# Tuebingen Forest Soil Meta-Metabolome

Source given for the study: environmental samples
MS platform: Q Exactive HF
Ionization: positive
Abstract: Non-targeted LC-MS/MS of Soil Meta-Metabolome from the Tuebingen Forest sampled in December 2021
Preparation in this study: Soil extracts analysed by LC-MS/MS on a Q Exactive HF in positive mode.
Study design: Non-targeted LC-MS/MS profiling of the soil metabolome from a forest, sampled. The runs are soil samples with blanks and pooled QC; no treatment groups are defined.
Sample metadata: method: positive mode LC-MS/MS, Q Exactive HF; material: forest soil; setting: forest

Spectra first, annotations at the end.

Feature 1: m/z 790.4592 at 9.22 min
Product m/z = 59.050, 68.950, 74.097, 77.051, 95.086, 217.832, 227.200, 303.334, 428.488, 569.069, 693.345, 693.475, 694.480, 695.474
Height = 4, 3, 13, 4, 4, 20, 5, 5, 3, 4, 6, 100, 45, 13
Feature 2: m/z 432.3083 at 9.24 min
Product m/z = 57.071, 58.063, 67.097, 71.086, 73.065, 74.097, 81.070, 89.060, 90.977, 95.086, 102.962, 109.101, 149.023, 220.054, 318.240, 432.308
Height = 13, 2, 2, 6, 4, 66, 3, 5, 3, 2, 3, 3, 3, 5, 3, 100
annotation = C4H9+, -, -, C5H11+, C4H9O+, C4H12N+, -, -, -, -, -, -, C8H5O3+, -, -, precursor
Feature 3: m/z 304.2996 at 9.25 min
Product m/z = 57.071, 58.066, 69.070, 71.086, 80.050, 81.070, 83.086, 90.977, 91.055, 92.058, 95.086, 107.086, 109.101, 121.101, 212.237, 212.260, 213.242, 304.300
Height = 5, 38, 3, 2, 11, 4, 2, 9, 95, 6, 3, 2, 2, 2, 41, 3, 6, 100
annotation = C4H9+, C3H8N+, -, -, C5H6N+, -, -, -, C7H7+, -, -, -, -, -, C14H30N+ (C7H8 lost), -, -, precursor

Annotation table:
1 (790.4592): Unassigned.
2 (432.3083): The ion is C24H43NNaO4+. This ion alone may not settle the call.
3 (304.2996): Benzododecinium, CCCCCCCCCCCC[N+](C)(C)Cc1ccccc1 or a close isomer (C21H38N, [M]+).
Chance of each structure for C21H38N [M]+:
  Benzododecinium, CCCCCCCCCCCC[N+](C)(C)Cc1ccccc1, p=93%
  not listed, p=7%
